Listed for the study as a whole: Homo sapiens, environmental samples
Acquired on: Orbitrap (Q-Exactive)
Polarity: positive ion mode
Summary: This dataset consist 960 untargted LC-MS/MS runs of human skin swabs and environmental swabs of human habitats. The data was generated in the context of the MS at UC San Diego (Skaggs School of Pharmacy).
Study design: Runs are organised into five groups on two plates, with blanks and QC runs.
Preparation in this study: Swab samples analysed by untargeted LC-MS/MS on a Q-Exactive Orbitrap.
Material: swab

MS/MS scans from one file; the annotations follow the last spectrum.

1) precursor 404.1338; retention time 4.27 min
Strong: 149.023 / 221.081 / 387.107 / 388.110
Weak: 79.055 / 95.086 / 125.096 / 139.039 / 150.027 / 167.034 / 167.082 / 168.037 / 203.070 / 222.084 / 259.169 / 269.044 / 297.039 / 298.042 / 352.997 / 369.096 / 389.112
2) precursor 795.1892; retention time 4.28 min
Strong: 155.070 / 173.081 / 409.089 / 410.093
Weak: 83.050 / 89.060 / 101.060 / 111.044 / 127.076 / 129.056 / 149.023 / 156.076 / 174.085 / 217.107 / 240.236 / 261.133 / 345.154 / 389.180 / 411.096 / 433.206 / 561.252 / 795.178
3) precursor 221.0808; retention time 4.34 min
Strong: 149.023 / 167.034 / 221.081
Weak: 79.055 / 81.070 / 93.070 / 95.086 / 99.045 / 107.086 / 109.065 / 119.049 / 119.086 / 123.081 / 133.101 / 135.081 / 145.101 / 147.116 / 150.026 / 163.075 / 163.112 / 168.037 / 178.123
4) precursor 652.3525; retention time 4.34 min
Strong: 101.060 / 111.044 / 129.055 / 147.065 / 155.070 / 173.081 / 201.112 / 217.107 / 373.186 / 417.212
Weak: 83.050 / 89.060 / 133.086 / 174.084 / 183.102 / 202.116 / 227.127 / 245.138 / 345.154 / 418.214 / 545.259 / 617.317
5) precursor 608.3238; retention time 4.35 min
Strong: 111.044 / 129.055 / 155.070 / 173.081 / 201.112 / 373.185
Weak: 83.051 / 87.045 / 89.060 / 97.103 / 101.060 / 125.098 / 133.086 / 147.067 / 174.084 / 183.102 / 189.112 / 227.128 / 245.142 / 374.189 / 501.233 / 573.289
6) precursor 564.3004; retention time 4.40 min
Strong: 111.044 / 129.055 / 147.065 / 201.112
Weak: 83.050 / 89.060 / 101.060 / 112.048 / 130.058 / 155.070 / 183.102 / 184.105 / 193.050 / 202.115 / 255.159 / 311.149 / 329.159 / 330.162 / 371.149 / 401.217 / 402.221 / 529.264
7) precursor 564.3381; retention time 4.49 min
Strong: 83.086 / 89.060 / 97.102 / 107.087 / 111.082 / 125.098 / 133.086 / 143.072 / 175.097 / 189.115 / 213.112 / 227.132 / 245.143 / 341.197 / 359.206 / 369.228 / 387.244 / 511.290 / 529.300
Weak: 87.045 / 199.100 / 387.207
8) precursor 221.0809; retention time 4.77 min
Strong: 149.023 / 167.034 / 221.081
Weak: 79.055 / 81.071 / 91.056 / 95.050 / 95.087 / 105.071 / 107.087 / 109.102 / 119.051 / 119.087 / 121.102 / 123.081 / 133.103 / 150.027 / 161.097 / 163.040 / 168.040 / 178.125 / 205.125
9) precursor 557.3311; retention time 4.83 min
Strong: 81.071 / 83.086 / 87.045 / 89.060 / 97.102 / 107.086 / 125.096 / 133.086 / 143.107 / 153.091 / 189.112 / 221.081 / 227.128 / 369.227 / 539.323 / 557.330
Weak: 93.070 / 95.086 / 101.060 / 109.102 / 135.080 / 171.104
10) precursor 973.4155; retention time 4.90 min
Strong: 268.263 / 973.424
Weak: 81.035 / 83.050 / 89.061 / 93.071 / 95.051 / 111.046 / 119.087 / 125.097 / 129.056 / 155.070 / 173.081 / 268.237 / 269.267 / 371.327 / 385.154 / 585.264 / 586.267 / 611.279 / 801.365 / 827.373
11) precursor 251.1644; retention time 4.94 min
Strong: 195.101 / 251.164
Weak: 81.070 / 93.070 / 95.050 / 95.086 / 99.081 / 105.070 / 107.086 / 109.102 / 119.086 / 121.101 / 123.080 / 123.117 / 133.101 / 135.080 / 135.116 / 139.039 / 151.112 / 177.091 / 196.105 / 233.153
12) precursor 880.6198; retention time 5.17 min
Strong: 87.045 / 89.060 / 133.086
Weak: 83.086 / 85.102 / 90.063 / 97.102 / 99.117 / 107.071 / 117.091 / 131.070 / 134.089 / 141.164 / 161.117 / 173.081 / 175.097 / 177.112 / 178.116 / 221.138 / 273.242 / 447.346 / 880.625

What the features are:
1 (404.1338): Ion formula C20H22NO8+; adduct and structure open.
Peak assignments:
m/z 149.023 C8H5O3+
m/z 167.034 C8H7O4+
m/z 221.081 C12H13O4+
m/z 387.107 C20H19O8+ (NH3 lost)
2 (795.1892): No annotation.
3 (221.0808): Ion formula C12H13O4+; adduct and structure open.
Peak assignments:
m/z 79.055 C6H7+
m/z 149.023 C8H5O3+ (C4H8O lost)
m/z 167.034 C8H7O4+ (C4H6 lost)
m/z 221.081 C12H13O4+ precursor
4 (652.3525): C30H54NO14+; most likely C30H50O14 as [M+NH4]+. No structure assigned. Class: Carboxylic acids and derivatives.
Peak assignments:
m/z 83.050 C5H7O+
m/z 89.060 C4H9O2+
m/z 101.060 C5H9O2+
m/z 111.044 C6H7O2+
m/z 129.055 C6H9O3+
m/z 147.065 C6H11O4+
m/z 155.070 C8H11O3+
m/z 173.081 C8H13O4+
m/z 183.102 C10H15O3+
m/z 201.112 C10H17O4+
m/z 217.107 C10H17O5+
m/z 227.127 C12H19O4+
m/z 245.138 C12H21O5+
m/z 345.154 C16H25O8+
m/z 373.186 C18H29O8+
m/z 417.212 C20H33O9+
m/z 617.317 C30H49O13+ (H2O + NH3 lost)
5 (608.3238): C28H50NO13+; most likely C28H46O13 as [M+NH4]+. No structure assigned. Class: Carboxylic acids and derivatives.
Ranked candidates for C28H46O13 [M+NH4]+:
O=C(O)CCCCC(=O)OCCCCOC(=O)CCCCC(=O)OCCCCOC(=O)CCCCC(=O)OCCO (in silico): 0.19
other: 0.81
Peak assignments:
m/z 89.060 C4H9O2+
m/z 101.060 C5H9O2+
m/z 111.044 C6H7O2+
m/z 129.055 C6H9O3+
m/z 155.070 C8H11O3+
m/z 173.081 C8H13O4+
m/z 183.102 C10H15O3+
m/z 189.112 C9H17O4+
m/z 201.112 C10H17O4+
m/z 227.128 C12H19O4+
m/z 245.142 C15H19NO2+•
m/z 373.185 C18H29O8+
m/z 573.289 C28H45O12+ (H2O + NH3 lost)
6 (564.3004): C26H46NO12+; most likely C26H42O12 as [M+NH4]+. No structure assigned. Class: Carboxylic acids and derivatives.
Ranked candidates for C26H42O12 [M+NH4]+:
O=C(O)CCCCC(=O)OCCCCOC(=O)CCCCC(=O)OCCCCOC(=O)CCCCC(=O)O (in silico): 0.18
other: 0.82
Peak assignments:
m/z 101.060 C5H9O2+
m/z 111.044 C6H7O2+
m/z 129.055 C6H9O3+
m/z 147.065 C6H11O4+
m/z 183.102 C10H15O3+
m/z 193.050 C10H9O4+
m/z 201.112 C10H17O4+
m/z 329.159 C16H25O7+
m/z 401.217 C20H33O8+
m/z 529.264 C26H41O11+ (H2O + NH3 lost)
7 (564.3381): Ion formula C27H50NO11+; adduct and structure open.
Peak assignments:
m/z 83.086 C6H11+
m/z 87.045 C4H7O2+
m/z 89.060 C4H9O2+
m/z 97.102 C7H13+
m/z 175.097 C8H15O4+
m/z 189.115 C12H15NO+•
m/z 199.100 C13H13NO+•
m/z 213.112 C11H17O4+
m/z 227.132 C15H17NO+•
m/z 341.197 C18H29O6+
m/z 359.206 C18H31O7+
m/z 369.228 C20H33O6+
m/z 511.290 C27H43O9+ (2 H2O + NH3 lost)
m/z 529.300 C27H45O10+ (H2O + NH3 lost)
8 (221.0809): Ion formula C12H13O4+; adduct and structure open. This ion alone may not settle the call.
Peak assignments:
m/z 79.055 C6H7+
m/z 123.081 C8H11O+ (C4H2O3 lost)
m/z 149.023 C8H5O3+ (C4H8O lost)
m/z 167.034 C8H7O4+ (C4H6 lost)
m/z 221.081 C12H13O4+ precursor
9 (557.3311): Ion formula C29H49O10+; adduct and structure open. This ion alone may not settle the call.
Peak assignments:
m/z 81.071 C6H9+
m/z 83.086 C6H11+
m/z 87.045 C4H7O2+
m/z 89.060 C4H9O2+
m/z 93.070 C7H9+
m/z 95.086 C7H11+
m/z 97.102 C7H13+
m/z 101.060 C5H9O2+
m/z 107.086 C8H11+
m/z 109.102 C8H13+
m/z 125.096 C8H13O+
m/z 135.080 C9H11O+
m/z 143.107 C8H15O2+
m/z 153.091 C9H13O2+
m/z 189.112 C9H17O4+
m/z 221.081 C12H13O4+
m/z 227.128 C12H19O4+
m/z 369.227 C20H33O6+
m/z 539.323 C29H47O9+ (H2O lost)
m/z 557.330 C29H49O10+ precursor
10 (973.4155): No confident match or formula.
11 (251.1644): Ion formula C15H23O3+; adduct and structure open. Class: Benzene and substituted derivatives.
Peak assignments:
m/z 81.070 C6H9+
m/z 93.070 C7H9+
m/z 95.086 C7H11+
m/z 107.086 C8H11+
m/z 139.039 C7H7O3+
m/z 195.101 C11H15O3+ (C4H8 lost)
m/z 251.164 C15H23O3+ precursor
12 (880.6198): C42H90NO17+; most likely C42H86O17 as [M+NH4]+. No structure assigned. Class: Organooxygen compounds.
Ranked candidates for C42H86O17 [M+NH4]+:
CCCCCCCCCCOCCOCCOCCOCCOCCOCCOCCOCCOCCOCCOCCOCCOCCOCCOCCOCCO: 0.30
other: 0.70
Peak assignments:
m/z 85.102 C6H13+
m/z 87.045 C4H7O2+
m/z 89.060 C4H9O2+
m/z 117.091 C6H13O2+
m/z 131.070 C6H11O3+
m/z 177.112 C8H17O4+
m/z 880.625 C42H90NO17+ precursor
